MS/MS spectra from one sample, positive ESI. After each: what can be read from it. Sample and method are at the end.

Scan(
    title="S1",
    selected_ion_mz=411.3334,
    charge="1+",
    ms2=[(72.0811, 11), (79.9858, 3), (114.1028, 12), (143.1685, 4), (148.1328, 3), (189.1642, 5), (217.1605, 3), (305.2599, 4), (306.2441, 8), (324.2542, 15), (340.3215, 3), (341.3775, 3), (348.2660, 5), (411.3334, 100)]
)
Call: Composition C22H43N4O3+; not identified further. Estimated probability 0.98. RT 4.2 min.
Assigned peaks: 72.0811 C4H10N+; 114.1028 C5H12N3+; 148.1328 C7H18NO2+; 189.1642 C14H21+; 305.2599 C19H33N2O+; 306.2441 C19H32NO2+; 324.2542 C19H34NO3+ (C3H9N3 lost); 340.3215 C21H42NO2+ (CHN3O lost); 348.2660 C20H34N3O2+ (C2H9NO lost); 411.3334 C22H43N4O3+ precursor

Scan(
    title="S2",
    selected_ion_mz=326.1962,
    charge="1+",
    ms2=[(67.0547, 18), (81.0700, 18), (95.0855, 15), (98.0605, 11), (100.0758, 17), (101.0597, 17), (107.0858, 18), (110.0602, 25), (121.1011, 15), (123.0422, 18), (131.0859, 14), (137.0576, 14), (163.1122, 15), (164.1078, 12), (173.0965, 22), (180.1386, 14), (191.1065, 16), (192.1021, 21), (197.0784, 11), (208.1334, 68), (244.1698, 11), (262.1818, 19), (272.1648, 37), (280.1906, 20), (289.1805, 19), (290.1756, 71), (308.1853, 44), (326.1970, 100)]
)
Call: Composition C17H28NO5+; not identified further. Estimated probability 0.99. RT 4.2 min.
Assigned peaks: 67.0547 C5H7+; 81.0700 C6H9+; 95.0855 C7H11+; 98.0605 C5H8NO+; 100.0758 C5H10NO+; 101.0597 C5H9O2+; 107.0858 C8H11+; 110.0602 C6H8NO+; 121.1011 C9H13+; 131.0859 C10H11+; 163.1122 C11H15O+; 164.1078 C10H14NO+; 173.0965 C12H13O+; 180.1386 C11H18NO+; 191.1065 C12H15O2+; 192.1021 C11H14NO2+; 208.1334 C12H18NO2+; 244.1698 C16H22NO+ (CH6O4 lost); 272.1648 C17H22NO2+ (3 H2O lost); 280.1906 C16H26NO3+ (CH2O2 lost); 290.1756 C17H24NO3+ (2 H2O lost); 308.1853 C17H26NO4+ (H2O lost); 326.1970 C17H28NO5+ precursor

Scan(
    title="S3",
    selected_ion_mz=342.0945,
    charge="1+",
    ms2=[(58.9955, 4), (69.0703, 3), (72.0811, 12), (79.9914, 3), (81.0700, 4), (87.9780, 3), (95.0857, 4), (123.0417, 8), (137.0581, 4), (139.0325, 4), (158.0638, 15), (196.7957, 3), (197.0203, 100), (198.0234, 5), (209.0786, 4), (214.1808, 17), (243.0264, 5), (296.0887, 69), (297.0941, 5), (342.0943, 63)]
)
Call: Likely formula C14H19N3O3S2 ([M+H]+, ion C14H20N3O3S2+). Likely class: Carboxylic acids and derivatives. Estimated probability 0.96. RT 4.3 min.
Assigned peaks: 72.0811 C4H10N+; 95.0857 C7H11+; 158.0638 C7H12NOS+; 197.0203 C8H9N2S2+; 243.0264 C9H11N2O2S2+ (C5H9NO lost); 296.0887 C13H18N3OS2+ (CH2O2 lost); 342.0943 C14H20N3O3S2+ precursor
Ranked candidates for C14H19N3O3S2 [M+H]+: CCc1nc(C2=NC(C(=O)NC(C(=O)O)C(C)C)CS2)cs1 (in silico) 0.11; not listed 0.89

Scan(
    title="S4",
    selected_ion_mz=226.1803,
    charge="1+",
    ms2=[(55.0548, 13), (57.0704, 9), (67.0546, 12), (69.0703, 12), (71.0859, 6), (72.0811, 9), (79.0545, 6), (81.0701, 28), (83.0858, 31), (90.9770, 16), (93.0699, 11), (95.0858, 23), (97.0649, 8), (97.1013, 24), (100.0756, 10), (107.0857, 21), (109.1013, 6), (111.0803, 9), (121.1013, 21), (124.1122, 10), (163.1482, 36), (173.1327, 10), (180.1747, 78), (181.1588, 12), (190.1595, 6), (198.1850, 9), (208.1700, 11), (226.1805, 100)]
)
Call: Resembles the [M+H-H2O]+ spectrum of FA 13:1;O2 (m/z 227.1642); the precursor differs by +HN -O. (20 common, 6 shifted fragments) That gives C13H24NO2+. Most simply O replaced by NH (such as acid to amide), position undetermined. The formula is firmer than the structure. RT 4.3 min.
Assigned peaks: 55.0548 C4H7+; 57.0704 C4H9+; 67.0546 C5H7+; 69.0703 C5H9+; 71.0859 C5H11+; 72.0811 C4H10N+; 79.0545 C6H7+; 81.0701 C6H9+; 83.0858 C6H11+; 93.0699 C7H9+; 95.0858 C7H11+; 97.0649 C6H9O+; 97.1013 C7H13+; 100.0756 C5H10NO+; 107.0857 C8H11+; 109.1013 C8H13+; 111.0803 C7H11O+; 121.1013 C9H13+; 124.1122 C8H14N+; 163.1482 C12H19+ (CH5NO2 lost); 180.1747 C12H22N+ (CH2O2 lost); 181.1588 C12H21O+ (CH3NO lost); 226.1805 C13H24NO2+ precursor

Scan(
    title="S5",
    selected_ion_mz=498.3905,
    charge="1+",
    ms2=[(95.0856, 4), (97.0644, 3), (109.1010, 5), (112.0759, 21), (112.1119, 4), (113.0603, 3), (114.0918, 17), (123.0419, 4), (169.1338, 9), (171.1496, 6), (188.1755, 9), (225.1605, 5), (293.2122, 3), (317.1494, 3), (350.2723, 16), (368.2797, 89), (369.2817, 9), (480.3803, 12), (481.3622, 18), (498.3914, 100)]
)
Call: Likely formula C27H51N3O5 ([M+H]+, ion C27H52N3O5+). Estimated probability 0.78. RT 4.4 min.
Assigned peaks: 95.0856 C7H11+; 109.1010 C8H13+; 112.0759 C6H10NO+; 112.1119 C7H14N+; 114.0918 C6H12NO+; 169.1338 C9H17N2O+; 171.1496 C9H19N2O+; 188.1755 C9H22N3O+; 225.1605 C12H21N2O2+; 350.2723 C24H34N2+•; 368.2797 C21H38NO4+; 480.3803 C27H50N3O4+ (H2O lost); 498.3914 C27H52N3O5+ precursor

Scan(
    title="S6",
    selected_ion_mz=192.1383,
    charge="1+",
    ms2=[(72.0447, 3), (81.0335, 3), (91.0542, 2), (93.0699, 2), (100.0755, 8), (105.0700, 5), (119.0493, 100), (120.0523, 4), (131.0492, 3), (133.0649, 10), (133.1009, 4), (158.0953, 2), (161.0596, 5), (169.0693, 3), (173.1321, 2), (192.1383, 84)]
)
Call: Composition C12H18NO+; not identified further. Estimated probability 1.00. RT 4.4 min.
Assigned peaks: 100.0755 C5H10NO+ (C7H8 lost); 105.0700 C8H9+ (C4H9NO lost); 119.0493 C8H7O+ (C4H11N lost); 133.0649 C9H9O+ (C3H9N lost); 133.1009 C10H13+ (C2H5NO lost); 192.1383 C12H18NO+ precursor

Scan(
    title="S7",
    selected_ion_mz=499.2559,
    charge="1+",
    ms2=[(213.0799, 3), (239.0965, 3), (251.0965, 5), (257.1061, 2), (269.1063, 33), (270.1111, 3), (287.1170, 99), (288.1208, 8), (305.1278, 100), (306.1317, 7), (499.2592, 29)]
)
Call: No confident match or formula. RT 4.5 min.

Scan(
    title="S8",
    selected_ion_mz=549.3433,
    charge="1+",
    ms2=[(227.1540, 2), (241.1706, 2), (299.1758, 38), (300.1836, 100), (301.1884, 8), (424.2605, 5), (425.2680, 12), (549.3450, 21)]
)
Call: Not annotated. RT 4.3 min.

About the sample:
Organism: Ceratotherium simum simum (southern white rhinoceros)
MS platform: Q Exactive
Preparation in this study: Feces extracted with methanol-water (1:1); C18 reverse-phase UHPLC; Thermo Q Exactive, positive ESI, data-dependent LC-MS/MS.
This injection: setting: zoo; sex: female; method: C18 reverse phase, positive ESI, Q Exactive; extract: methanol-water (1:1); health: healthy; material: feces; latitude and longitude as deposited: 32.88 N, 117.23 W
Data set: SD Zoo - Rhino fecal samples 2019
